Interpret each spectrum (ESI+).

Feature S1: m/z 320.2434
81.0702 / 43 [C6H9+]
96.0811 / 30
98.0965 / 203 [C6H12N+]
100.1120 / 25
103.0391 / 258 [C4H7O3+]
114.0914 / 90 [C6H12NO+]
116.1070 / 74 [C6H14NO+]
138.1279 / 53 [C9H16N+ loss of C7H18O5]
156.1385 / 1000 [C9H18NO+ loss of C7H16O4]
158.1542 / 106 [C9H20NO+ loss of C7H14O4]
174.1490 / 450 [C9H20NO2+ loss of C7H14O3]
216.1961 / 441 [C12H26NO2+ loss of C4H8O3]
218.1390 / 333 [C10H20NO4+ loss of C6H14O]
234.2063 / 25
260.1861 / 190 [C13H26NO4+ loss of C3H8O]
278.1965 / 232 [C13H28NO5+ loss of C3H6]
302.1764 / 33
320.2438 / 819 [precursor]
What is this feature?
Likely formula C16H33NO5 ([M+H]+, ion C16H34NO5+). RT 5.9 min.

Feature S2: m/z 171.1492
91.0543 / 35
93.0700 / 28
95.0856 / 37
100.1121 / 27
109.1013 / 214 [C8H13+ loss of CH6N2O]
111.1168 / 30
119.0856 / 49
136.1121 / 38
137.0962 / 69
154.1227 / 1000 [C9H16NO+ loss of NH3]
171.1492 / 148 [precursor]
Which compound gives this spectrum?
Likely formula C9H18N2O ([M+H]+, ion C9H19N2O+). RT 5.9 min.
Ranked candidates for C9H18N2O [M+H]+: 0.18 2-[1-(aminomethyl)cyclohexyl]acetamide, NCC1(CC(N)=O)CCCCC1; 0.03 7-(3-aminopropyl)azepan-2-one, NCCCC1CCCCC(=O)N1; 0.79 none of these

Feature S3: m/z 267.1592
95.0857 / 340 [C7H11+ loss of C8H12O4]
107.0856 / 559 [C8H11+ loss of C7H12O4]
109.0649 / 353 [C7H9O+ loss of C8H14O3]
119.0857 / 426 [C9H11+ loss of C6H12O4]
121.1013 / 387 [C9H13+ loss of C6H10O4]
123.0806 / 410 [C8H11O+ loss of C7H12O3]
133.1014 / 358 [C10H13+ loss of C5H10O4]
145.1014 / 379 [C11H13+ loss of C4H10O4]
165.0912 / 502 [C10H13O2+ loss of C5H10O2]
175.1482 / 349 [C13H19+ loss of C2H4O4]
189.1276 / 403 [C13H17O+ loss of C2H6O3]
191.1069 / 352 [C12H15O2+ loss of C3H8O2]
203.1432 / 661 [C14H19O+ loss of CH2O2 + H2O]
221.1537 / 564 [C14H21O2+ loss of CH2O2]
231.1383 / 792 [C15H19O2+ loss of 2 H2O]
249.1124 / 730
249.1489 / 1000 [C15H21O3+ loss of H2O]
267.1593 / 393 [precursor]
Annotation?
Composition C15H23O4+; not identified further. RT 5.9 min.
Ranked candidates: 0.05 Dihydroartemisinin, CC1CCC2C(C)C(O)OC3OC4(C)CCC1C32OO4 as [M+H-H2O]+; 0.05 CC1=COC2OC3(C)CCC4C(C)CCC1C24OO3 as [M+H]+; 0.90 none of these

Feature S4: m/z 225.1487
95.0856 / 253 [C7H11+ loss of C6H10O3]
99.0442 / 709 [C5H7O2+ loss of C8H14O]
107.0856 / 306 [C8H11+ loss of C5H10O3]
109.0649 / 231 [C7H9O+ loss of C6H12O2]
111.0805 / 417 [C7H11O+ loss of C6H10O2]
119.0856 / 278 [C9H11+ loss of C4H10O3]
121.1013 / 252 [C9H13+ loss of C4H8O3]
135.0806 / 300 [C9H11O+ loss of C4H10O2]
137.0962 / 462 [C9H13O+ loss of C4H8O2]
139.0755 / 218 [C8H11O2+ loss of C5H10O]
147.1169 / 374 [C11H15+ loss of C2H6O3]
149.0963 / 1000 [C10H13O+ loss of C3H8O2]
165.0912 / 309 [C10H13O2+ loss of C3H8O]
165.1275 / 327 [C11H17O+ loss of C2H4O2]
179.1432 / 195 [C12H19O+ loss of CH2O2]
189.1276 / 341 [C13H17O+ loss of 2 H2O]
207.1381 / 876 [C13H19O2+ loss of H2O]
225.1482 / 609 [precursor]
Identity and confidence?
Likely formula C13H20O3 ([M+H]+, ion C13H21O3+). RT 5.9 min.

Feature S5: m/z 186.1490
79.0544 / 38
81.0701 / 56 [C6H9+ loss of C4H11NO2]
91.0543 / 242 [C7H7+ loss of C3H13NO2]
93.0700 / 228 [C7H9+ loss of C3H11NO2]
95.0492 / 36
95.0856 / 752 [C7H11+ loss of C3H9NO2]
100.0757 / 54 [C5H10NO+ loss of C5H10O]
109.0649 / 31
109.1013 / 796 [C8H13+ loss of C2H7NO2]
112.0758 / 32
112.1121 / 65 [C7H14N+ loss of C3H6O2]
119.0856 / 502 [C9H11+ loss of CH9NO2]
124.1122 / 35
134.0965 / 141 [C9H12N+ loss of CH8O2]
136.1121 / 93 [C9H14N+ loss of CH6O2]
137.0962 / 961 [C9H13O+ loss of CH7NO]
154.1227 / 327 [C9H16NO+ loss of CH4O]
186.1489 / 1000 [precursor]
What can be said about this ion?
Composition C10H20NO2+; not identified further. RT 5.9 min.

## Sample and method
Source given for the study: environmental samples
Mass spectrometer: Q Exactive
Study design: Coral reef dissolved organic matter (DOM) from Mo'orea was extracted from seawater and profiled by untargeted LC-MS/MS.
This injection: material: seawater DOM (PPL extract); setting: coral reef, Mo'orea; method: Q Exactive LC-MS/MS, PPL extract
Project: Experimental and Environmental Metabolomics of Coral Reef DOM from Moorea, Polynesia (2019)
